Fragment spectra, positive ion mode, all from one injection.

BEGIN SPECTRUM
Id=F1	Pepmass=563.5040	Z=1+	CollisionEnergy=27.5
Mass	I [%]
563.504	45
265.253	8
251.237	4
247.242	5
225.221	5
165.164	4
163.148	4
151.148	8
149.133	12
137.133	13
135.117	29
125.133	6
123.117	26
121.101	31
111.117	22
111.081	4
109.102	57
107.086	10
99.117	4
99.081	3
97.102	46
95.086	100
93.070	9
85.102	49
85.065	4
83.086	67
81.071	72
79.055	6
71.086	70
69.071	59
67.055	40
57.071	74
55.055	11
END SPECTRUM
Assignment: Composition C36H67O4+; not identified further. Class: Glycerolipids. (p = 0.99). Observed at 21.2 min.
Peak assignments: 55.055 C4H7+ | 57.071 C4H9+ | 67.055 C5H7+ | 69.071 C5H9+ | 71.086 C5H11+ | 79.055 C6H7+ | 81.071 C6H9+ | 83.086 C6H11+ | 85.102 C6H13+ | 93.070 C7H9+ | 95.086 C7H11+ | 97.102 C7H13+ | 99.117 C7H15+ | 107.086 C8H11+ | 109.102 C8H13+ | 111.117 C8H15+ | 125.133 C9H17+ | 137.133 C10H17+ | 151.148 C11H19+ | 163.148 C12H19+ | 225.221 C15H29O+ | 247.242 C18H31+ | 563.504 C36H67O4+ (precursor)

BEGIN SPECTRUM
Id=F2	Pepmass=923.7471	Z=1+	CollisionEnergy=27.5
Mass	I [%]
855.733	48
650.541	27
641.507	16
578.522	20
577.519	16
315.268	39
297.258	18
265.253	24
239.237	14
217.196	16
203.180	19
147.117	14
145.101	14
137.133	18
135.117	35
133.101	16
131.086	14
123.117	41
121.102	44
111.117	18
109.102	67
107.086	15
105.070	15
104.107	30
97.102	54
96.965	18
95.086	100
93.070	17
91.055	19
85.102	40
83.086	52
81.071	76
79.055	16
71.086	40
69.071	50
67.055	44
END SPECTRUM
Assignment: Tentative composition C57H104KO6+. Observed at 21.3 min.
Peak assignments: 67.055 C5H7+ | 69.071 C5H9+ | 71.086 C5H11+ | 79.055 C6H7+ | 81.071 C6H9+ | 83.086 C6H11+ | 85.102 C6H13+ | 91.055 C7H7+ | 93.070 C7H9+ | 95.086 C7H11+ | 97.102 C7H13+ | 105.070 C8H9+ | 107.086 C8H11+ | 109.102 C8H13+ | 111.117 C8H15+ | 131.086 C10H11+ | 133.101 C10H13+ | 137.133 C10H17+ | 145.101 C11H13+ | 147.117 C11H15+ | 203.180 C15H23+ | 217.196 C16H25+ | 239.237 C16H31O+ | 265.253 C18H33O+ | 297.258 C22H33+ | 577.519 C37H69O4+ | 578.522 C39H71K+• | 650.541 C42H75KO2+•

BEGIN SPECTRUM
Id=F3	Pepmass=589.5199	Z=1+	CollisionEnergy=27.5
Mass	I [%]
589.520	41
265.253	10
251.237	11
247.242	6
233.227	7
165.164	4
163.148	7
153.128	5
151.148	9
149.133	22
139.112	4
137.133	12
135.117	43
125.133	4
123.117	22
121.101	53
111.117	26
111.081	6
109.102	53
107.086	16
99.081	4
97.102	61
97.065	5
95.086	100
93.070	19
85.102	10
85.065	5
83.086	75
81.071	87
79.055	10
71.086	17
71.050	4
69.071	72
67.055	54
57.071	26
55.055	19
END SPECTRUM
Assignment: Composition C38H69O4+; not identified further. (p = 0.99). Observed at 21.0 min.
Peak assignments: 55.055 C4H7+ | 57.071 C4H9+ | 67.055 C5H7+ | 69.071 C5H9+ | 71.086 C5H11+ | 79.055 C6H7+ | 81.071 C6H9+ | 83.086 C6H11+ | 85.065 C5H9O+ | 85.102 C6H13+ | 93.070 C7H9+ | 95.086 C7H11+ | 97.065 C6H9O+ | 97.102 C7H13+ | 107.086 C8H11+ | 109.102 C8H13+ | 111.081 C7H11O+ | 111.117 C8H15+ | 125.133 C9H17+ | 137.133 C10H17+ | 151.148 C11H19+ | 153.128 C10H17O+ | 163.148 C12H19+ | 165.164 C12H21+ | 233.227 C17H29+ | 247.242 C18H31+ | 251.237 C17H31O+ | 265.253 C18H33O+ | 589.520 C38H69O4+ (precursor)

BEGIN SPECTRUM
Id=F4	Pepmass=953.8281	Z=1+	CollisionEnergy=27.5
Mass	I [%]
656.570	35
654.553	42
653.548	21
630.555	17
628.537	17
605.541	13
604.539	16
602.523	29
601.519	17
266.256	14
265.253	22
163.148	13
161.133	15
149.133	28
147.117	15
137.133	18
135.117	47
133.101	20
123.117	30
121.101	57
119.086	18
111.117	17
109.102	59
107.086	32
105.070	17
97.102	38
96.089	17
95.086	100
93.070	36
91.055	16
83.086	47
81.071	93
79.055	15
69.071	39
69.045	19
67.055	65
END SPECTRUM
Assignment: Composition C60H109N2O6+; not identified further. Another ion of the same compound would help confirm this. (p = 0.91). Observed at 20.6 min.
Peak assignments: 67.055 C5H7+ | 69.045 C3H5N2+ | 69.071 C5H9+ | 79.055 C6H7+ | 81.071 C6H9+ | 83.086 C6H11+ | 91.055 C7H7+ | 93.070 C7H9+ | 95.086 C7H11+ | 97.102 C7H13+ | 105.070 C8H9+ | 107.086 C8H11+ | 109.102 C8H13+ | 111.117 C8H15+ | 119.086 C9H11+ | 133.101 C10H13+ | 137.133 C10H17+ | 147.117 C11H15+ | 161.133 C12H17+ | 163.148 C12H19+ | 601.519 C34H69N2O6+ | 605.541 C41H69N2O+ | 653.548 C38H73N2O6+

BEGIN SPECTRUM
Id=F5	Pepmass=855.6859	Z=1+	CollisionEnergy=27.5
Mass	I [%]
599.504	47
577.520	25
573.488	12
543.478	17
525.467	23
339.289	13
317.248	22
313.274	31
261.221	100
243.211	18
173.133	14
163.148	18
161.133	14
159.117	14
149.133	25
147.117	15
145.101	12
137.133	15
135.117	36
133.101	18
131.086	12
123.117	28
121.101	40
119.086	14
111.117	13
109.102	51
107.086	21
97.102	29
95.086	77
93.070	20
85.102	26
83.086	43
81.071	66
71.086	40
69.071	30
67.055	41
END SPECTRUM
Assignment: Tentative composition C52H96KO6+. Observed at 20.0 min.
Peak assignments: 67.055 C5H7+ | 69.071 C5H9+ | 71.086 C5H11+ | 81.071 C6H9+ | 83.086 C6H11+ | 85.102 C6H13+ | 93.070 C7H9+ | 95.086 C7H11+ | 97.102 C7H13+ | 107.086 C8H11+ | 109.102 C8H13+ | 111.117 C8H15+ | 119.086 C9H11+ | 131.086 C10H11+ | 133.101 C10H13+ | 137.133 C10H17+ | 145.101 C11H13+ | 147.117 C11H15+ | 159.117 C12H15+ | 161.133 C12H17+ | 163.148 C12H19+ | 173.133 C13H17+ | 243.211 C18H27+ | 261.221 C18H29O+ | 525.467 C36H61O2+ | 543.478 C36H63O3+ | 573.488 C37H65O4+ | 577.520 C37H69O4+ | 599.504 C39H67O4+

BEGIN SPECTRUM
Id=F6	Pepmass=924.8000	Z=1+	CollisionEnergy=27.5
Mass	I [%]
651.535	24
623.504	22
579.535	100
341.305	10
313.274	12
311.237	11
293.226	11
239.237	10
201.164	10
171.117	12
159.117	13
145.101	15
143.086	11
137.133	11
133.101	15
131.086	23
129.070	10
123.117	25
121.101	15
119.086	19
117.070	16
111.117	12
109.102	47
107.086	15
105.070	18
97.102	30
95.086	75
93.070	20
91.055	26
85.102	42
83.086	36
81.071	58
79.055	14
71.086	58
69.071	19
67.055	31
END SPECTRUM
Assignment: Likely formula C59H102O6 ([M+NH4]+, ion C59H106NO6+). Class: Glycerolipids. (p = 1.00). Observed at 21.2 min.
Peak assignments: 67.055 C5H7+ | 69.071 C5H9+ | 71.086 C5H11+ | 79.055 C6H7+ | 81.071 C6H9+ | 83.086 C6H11+ | 85.102 C6H13+ | 91.055 C7H7+ | 93.070 C7H9+ | 95.086 C7H11+ | 97.102 C7H13+ | 105.070 C8H9+ | 107.086 C8H11+ | 109.102 C8H13+ | 111.117 C8H15+ | 117.070 C9H9+ | 119.086 C9H11+ | 129.070 C10H9+ | 131.086 C10H11+ | 133.101 C10H13+ | 137.133 C10H17+ | 143.086 C11H11+ | 145.101 C11H13+ | 159.117 C12H15+ | 171.117 C13H15+ | 201.164 C15H21+ | 239.237 C16H31O+ | 579.535 C37H71O4+

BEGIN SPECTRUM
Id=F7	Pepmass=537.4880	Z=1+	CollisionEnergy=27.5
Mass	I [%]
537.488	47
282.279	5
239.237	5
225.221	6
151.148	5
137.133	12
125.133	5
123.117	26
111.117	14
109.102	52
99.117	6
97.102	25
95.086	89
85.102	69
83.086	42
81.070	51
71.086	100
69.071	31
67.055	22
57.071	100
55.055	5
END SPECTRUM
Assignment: Tentative composition C34H65O4+. Observed at 21.2 min.
Peak assignments: 55.055 C4H7+ | 57.071 C4H9+ | 67.055 C5H7+ | 69.071 C5H9+ | 71.086 C5H11+ | 81.070 C6H9+ | 83.086 C6H11+ | 85.102 C6H13+ | 95.086 C7H11+ | 97.102 C7H13+ | 99.117 C7H15+ | 109.102 C8H13+ | 111.117 C8H15+ | 125.133 C9H17+ | 137.133 C10H17+ | 151.148 C11H19+ | 225.221 C15H29O+ | 239.237 C16H31O+ | 537.488 C34H65O4+ (precursor)

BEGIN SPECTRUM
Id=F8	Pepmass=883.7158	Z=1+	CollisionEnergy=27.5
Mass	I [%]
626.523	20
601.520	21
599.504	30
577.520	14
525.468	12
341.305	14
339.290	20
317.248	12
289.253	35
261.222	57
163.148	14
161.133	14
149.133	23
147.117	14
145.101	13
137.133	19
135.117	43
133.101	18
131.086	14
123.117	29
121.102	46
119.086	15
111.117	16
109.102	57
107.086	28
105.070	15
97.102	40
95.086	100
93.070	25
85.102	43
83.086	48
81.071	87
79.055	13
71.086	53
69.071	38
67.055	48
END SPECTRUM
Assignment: Tentative composition C54H100KO6+. Observed at 21.0 min.
Peak assignments: 67.055 C5H7+ | 69.071 C5H9+ | 71.086 C5H11+ | 79.055 C6H7+ | 81.071 C6H9+ | 83.086 C6H11+ | 85.102 C6H13+ | 93.070 C7H9+ | 95.086 C7H11+ | 97.102 C7H13+ | 105.070 C8H9+ | 107.086 C8H11+ | 109.102 C8H13+ | 111.117 C8H15+ | 119.086 C9H11+ | 131.086 C10H11+ | 133.101 C10H13+ | 137.133 C10H17+ | 145.101 C11H13+ | 147.117 C11H15+ | 161.133 C12H17+ | 163.148 C12H19+ | 261.222 C18H29O+ | 289.253 C20H33O+ | 317.248 C21H33O2+ | 525.468 C36H61O2+ | 577.520 C37H69O4+ | 601.520 C39H69O4+

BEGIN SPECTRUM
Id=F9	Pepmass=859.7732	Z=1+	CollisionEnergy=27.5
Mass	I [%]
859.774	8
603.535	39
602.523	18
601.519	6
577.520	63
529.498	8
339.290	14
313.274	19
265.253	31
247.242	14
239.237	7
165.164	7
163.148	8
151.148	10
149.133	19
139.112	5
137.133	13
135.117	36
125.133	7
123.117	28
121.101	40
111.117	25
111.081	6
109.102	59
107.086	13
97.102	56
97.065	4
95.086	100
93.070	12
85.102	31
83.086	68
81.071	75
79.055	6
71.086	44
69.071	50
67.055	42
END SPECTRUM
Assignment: Likely formula C55H102O6 ([M+H]+, ion C55H103O6+). Class: Glycerolipids. (p = 0.96). Observed at 21.7 min.
Peak assignments: 67.055 C5H7+ | 69.071 C5H9+ | 71.086 C5H11+ | 79.055 C6H7+ | 81.071 C6H9+ | 83.086 C6H11+ | 85.102 C6H13+ | 93.070 C7H9+ | 95.086 C7H11+ | 97.065 C6H9O+ | 97.102 C7H13+ | 107.086 C8H11+ | 109.102 C8H13+ | 111.081 C7H11O+ | 111.117 C8H15+ | 125.133 C9H17+ | 137.133 C10H17+ | 139.112 C9H15O+ | 151.148 C11H19+ | 163.148 C12H19+ | 165.164 C12H21+ | 239.237 C16H31O+ | 247.242 C18H31+ | 265.253 C18H33O+ | 529.498 C36H65O2+ | 577.520 C37H69O4+ | 603.535 C39H71O4+ | 859.774 C55H103O6+ (precursor)

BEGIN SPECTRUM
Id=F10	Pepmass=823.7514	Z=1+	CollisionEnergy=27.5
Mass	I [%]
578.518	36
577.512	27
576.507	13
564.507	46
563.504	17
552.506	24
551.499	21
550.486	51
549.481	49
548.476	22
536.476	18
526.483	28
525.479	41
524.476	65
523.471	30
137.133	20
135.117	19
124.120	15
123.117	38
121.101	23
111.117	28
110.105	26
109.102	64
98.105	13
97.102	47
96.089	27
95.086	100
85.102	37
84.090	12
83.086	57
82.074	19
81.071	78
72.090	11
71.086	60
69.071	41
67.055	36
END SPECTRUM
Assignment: Composition C50H99N2O6+; not identified further. Another ion of the same compound would help confirm this. (p = 0.97). Observed at 20.1 min.
Peak assignments: 67.055 C5H7+ | 69.071 C5H9+ | 71.086 C5H11+ | 81.071 C6H9+ | 83.086 C6H11+ | 85.102 C6H13+ | 95.086 C7H11+ | 97.102 C7H13+ | 109.102 C8H13+ | 111.117 C8H15+ | 137.133 C10H17+ | 550.486 C34H64NO4+ | 563.504 C36H67O4+ | 578.518 C36H68NO4+

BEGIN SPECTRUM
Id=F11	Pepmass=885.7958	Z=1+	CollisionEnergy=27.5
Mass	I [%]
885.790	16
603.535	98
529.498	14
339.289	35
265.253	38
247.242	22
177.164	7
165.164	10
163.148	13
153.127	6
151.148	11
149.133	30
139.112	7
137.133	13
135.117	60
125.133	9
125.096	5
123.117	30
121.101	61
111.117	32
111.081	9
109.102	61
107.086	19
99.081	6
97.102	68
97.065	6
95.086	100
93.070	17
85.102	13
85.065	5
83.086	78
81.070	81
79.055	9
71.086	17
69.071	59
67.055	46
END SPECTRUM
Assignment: Likely formula C57H104O6 ([M+H]+, ion C57H105O6+). Class: Glycerolipids. (p = 0.99). Observed at 21.3 min.
Peak assignments: 67.055 C5H7+ | 69.071 C5H9+ | 71.086 C5H11+ | 79.055 C6H7+ | 81.070 C6H9+ | 83.086 C6H11+ | 85.065 C5H9O+ | 85.102 C6H13+ | 93.070 C7H9+ | 95.086 C7H11+ | 97.065 C6H9O+ | 97.102 C7H13+ | 99.081 C6H11O+ | 107.086 C8H11+ | 109.102 C8H13+ | 111.081 C7H11O+ | 111.117 C8H15+ | 125.096 C8H13O+ | 125.133 C9H17+ | 137.133 C10H17+ | 139.112 C9H15O+ | 151.148 C11H19+ | 153.127 C10H17O+ | 163.148 C12H19+ | 165.164 C12H21+ | 177.164 C13H21+ | 247.242 C18H31+ | 529.498 C36H65O2+ | 603.535 C39H71O4+ | 885.790 C57H105O6+ (precursor)

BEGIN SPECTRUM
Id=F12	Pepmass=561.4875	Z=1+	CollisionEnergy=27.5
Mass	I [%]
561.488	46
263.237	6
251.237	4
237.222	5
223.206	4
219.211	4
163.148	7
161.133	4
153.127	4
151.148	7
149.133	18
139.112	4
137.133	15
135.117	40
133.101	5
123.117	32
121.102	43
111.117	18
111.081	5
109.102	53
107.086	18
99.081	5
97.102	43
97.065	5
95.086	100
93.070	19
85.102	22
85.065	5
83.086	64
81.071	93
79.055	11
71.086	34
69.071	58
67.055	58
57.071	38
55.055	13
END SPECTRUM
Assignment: Composition C36H65O4+; not identified further. (p = 1.00). Observed at 20.0 min.
Peak assignments: 55.055 C4H7+ | 57.071 C4H9+ | 67.055 C5H7+ | 69.071 C5H9+ | 71.086 C5H11+ | 79.055 C6H7+ | 81.071 C6H9+ | 83.086 C6H11+ | 85.065 C5H9O+ | 85.102 C6H13+ | 93.070 C7H9+ | 95.086 C7H11+ | 97.065 C6H9O+ | 97.102 C7H13+ | 99.081 C6H11O+ | 107.086 C8H11+ | 109.102 C8H13+ | 111.081 C7H11O+ | 111.117 C8H15+ | 133.101 C10H13+ | 137.133 C10H17+ | 151.148 C11H19+ | 153.127 C10H17O+ | 163.148 C12H19+ | 237.222 C16H29O+ | 251.237 C17H31O+ | 263.237 C18H31O+ | 561.488 C36H65O4+ (precursor)

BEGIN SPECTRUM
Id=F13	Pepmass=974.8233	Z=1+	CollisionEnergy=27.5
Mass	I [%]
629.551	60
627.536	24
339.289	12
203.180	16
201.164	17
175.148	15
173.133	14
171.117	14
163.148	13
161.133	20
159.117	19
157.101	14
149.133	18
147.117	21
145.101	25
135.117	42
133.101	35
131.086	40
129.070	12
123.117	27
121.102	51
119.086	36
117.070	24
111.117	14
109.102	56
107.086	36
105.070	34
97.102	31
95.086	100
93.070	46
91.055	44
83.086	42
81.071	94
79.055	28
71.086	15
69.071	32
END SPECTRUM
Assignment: Tentative composition C63H108NO6+. Observed at 19.8 min.
Peak assignments: 69.071 C5H9+ | 71.086 C5H11+ | 79.055 C6H7+ | 81.071 C6H9+ | 83.086 C6H11+ | 91.055 C7H7+ | 93.070 C7H9+ | 95.086 C7H11+ | 97.102 C7H13+ | 105.070 C8H9+ | 107.086 C8H11+ | 109.102 C8H13+ | 111.117 C8H15+ | 117.070 C9H9+ | 119.086 C9H11+ | 129.070 C10H9+ | 131.086 C10H11+ | 133.101 C10H13+ | 145.101 C11H13+ | 147.117 C11H15+ | 157.101 C12H13+ | 159.117 C12H15+ | 161.133 C12H17+ | 163.148 C12H19+ | 171.117 C13H15+ | 173.133 C13H17+ | 175.148 C13H19+ | 201.164 C15H21+ | 203.180 C15H23+ | 627.536 C41H71O4+ | 629.551 C41H73O4+

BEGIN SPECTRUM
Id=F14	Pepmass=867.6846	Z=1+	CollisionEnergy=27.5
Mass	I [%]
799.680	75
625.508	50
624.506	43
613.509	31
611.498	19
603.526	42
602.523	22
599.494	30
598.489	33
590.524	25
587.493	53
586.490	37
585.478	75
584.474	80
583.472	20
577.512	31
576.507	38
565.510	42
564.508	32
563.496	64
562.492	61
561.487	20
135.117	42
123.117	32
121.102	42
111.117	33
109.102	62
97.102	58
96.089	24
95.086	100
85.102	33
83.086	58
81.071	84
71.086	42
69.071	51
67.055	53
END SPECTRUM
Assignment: Tentative composition C53H96KO6+. Observed at 20.0 min.
Peak assignments: 67.055 C5H7+ | 69.071 C5H9+ | 71.086 C5H11+ | 81.071 C6H9+ | 83.086 C6H11+ | 85.102 C6H13+ | 95.086 C7H11+ | 97.102 C7H13+ | 109.102 C8H13+ | 111.117 C8H15+ | 563.496 C38H68K+ | 576.507 C39H69K+• | 577.512 C39H70K+ | 583.472 C33H68KO5+ | 586.490 C40H67K+• | 602.523 C41H71K+•

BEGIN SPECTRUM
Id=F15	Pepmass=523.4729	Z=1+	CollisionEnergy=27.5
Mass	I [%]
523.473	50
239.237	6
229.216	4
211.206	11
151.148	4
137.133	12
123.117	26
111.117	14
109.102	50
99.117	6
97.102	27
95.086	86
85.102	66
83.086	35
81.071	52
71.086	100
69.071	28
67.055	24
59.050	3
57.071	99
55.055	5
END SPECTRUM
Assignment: Composition C33H63O4+; not identified further. Class: Glycerolipids. (p = 1.00). Observed at 19.9 min.
Peak assignments: 55.055 C4H7+ | 57.071 C4H9+ | 67.055 C5H7+ | 69.071 C5H9+ | 71.086 C5H11+ | 81.071 C6H9+ | 83.086 C6H11+ | 85.102 C6H13+ | 95.086 C7H11+ | 97.102 C7H13+ | 99.117 C7H15+ | 109.102 C8H13+ | 111.117 C8H15+ | 137.133 C10H17+ | 211.206 C14H27O+ | 229.216 C14H29O2+ | 239.237 C16H31O+ | 523.473 C33H63O4+ (precursor)

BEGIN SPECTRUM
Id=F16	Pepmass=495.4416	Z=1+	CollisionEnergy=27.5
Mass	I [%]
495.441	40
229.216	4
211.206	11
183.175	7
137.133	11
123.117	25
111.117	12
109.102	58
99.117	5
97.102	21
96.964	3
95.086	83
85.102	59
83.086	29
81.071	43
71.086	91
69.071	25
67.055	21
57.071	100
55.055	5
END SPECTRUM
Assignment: Composition C31H59O4+; not identified further. Class: Glycerolipids. Possibly formed in the source. (p = 1.00). Observed at 19.5 min.
Peak assignments: 55.055 C4H7+ | 57.071 C4H9+ | 67.055 C5H7+ | 69.071 C5H9+ | 71.086 C5H11+ | 81.071 C6H9+ | 83.086 C6H11+ | 85.102 C6H13+ | 95.086 C7H11+ | 97.102 C7H13+ | 99.117 C7H15+ | 109.102 C8H13+ | 111.117 C8H15+ | 137.133 C10H17+ | 183.175 C12H23O+ | 211.206 C14H27O+ | 229.216 C14H29O2+ | 495.441 C31H59O4+ (precursor)

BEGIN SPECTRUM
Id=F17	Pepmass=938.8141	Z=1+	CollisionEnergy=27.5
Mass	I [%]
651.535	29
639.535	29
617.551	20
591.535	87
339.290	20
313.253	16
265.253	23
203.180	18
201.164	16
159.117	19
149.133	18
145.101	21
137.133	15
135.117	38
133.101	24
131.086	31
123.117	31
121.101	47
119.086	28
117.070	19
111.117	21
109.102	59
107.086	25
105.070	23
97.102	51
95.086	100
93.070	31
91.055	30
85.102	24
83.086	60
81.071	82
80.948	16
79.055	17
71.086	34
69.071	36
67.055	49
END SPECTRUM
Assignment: Likely formula C60H104O6 ([M+NH4]+, ion C60H108NO6+). Class: Glycerolipids. (p = 0.93). Observed at 21.0 min.
Peak assignments: 67.055 C5H7+ | 69.071 C5H9+ | 71.086 C5H11+ | 79.055 C6H7+ | 81.071 C6H9+ | 83.086 C6H11+ | 85.102 C6H13+ | 91.055 C7H7+ | 93.070 C7H9+ | 95.086 C7H11+ | 97.102 C7H13+ | 105.070 C8H9+ | 107.086 C8H11+ | 109.102 C8H13+ | 111.117 C8H15+ | 117.070 C9H9+ | 119.086 C9H11+ | 131.086 C10H11+ | 133.101 C10H13+ | 137.133 C10H17+ | 145.101 C11H13+ | 159.117 C12H15+ | 201.164 C15H21+ | 203.180 C15H23+ | 265.253 C18H33O+ | 313.253 C22H33O+ | 591.535 C38H71O4+ | 639.535 C42H71O4+

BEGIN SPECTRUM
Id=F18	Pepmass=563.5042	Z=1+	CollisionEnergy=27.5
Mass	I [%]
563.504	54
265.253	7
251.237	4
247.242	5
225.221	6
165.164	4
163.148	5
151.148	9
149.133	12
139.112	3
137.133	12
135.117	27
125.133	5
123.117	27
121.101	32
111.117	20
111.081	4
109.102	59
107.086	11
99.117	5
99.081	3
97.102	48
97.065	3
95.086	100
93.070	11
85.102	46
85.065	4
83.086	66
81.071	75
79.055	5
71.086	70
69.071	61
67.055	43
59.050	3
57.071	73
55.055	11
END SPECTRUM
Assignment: Composition C36H67O4+; not identified further. (p = 0.99). Observed at 20.2 min.
Peak assignments: 55.055 C4H7+ | 57.071 C4H9+ | 67.055 C5H7+ | 69.071 C5H9+ | 71.086 C5H11+ | 79.055 C6H7+ | 81.071 C6H9+ | 83.086 C6H11+ | 85.065 C5H9O+ | 85.102 C6H13+ | 93.070 C7H9+ | 95.086 C7H11+ | 97.102 C7H13+ | 99.117 C7H15+ | 107.086 C8H11+ | 109.102 C8H13+ | 111.081 C7H11O+ | 111.117 C8H15+ | 125.133 C9H17+ | 137.133 C10H17+ | 151.148 C11H19+ | 163.148 C12H19+ | 225.221 C15H29O+ | 247.242 C18H31+ | 251.237 C17H31O+ | 265.253 C18H33O+ | 563.504 C36H67O4+ (precursor)

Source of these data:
Sample origin: Homo sapiens
Mass spectrometer: Thermo Q Exactive Orbitrap
Extract: hexane phase (neutral lipids)
Material: adipose tissue
Clinical group: healthy
Sample metadata: chromatography: Reversed phase; Thermo Accucore C18 (150 x 2.1mm,2.6um); sample source: Gluteal WAT; extraction phase: HEX
Data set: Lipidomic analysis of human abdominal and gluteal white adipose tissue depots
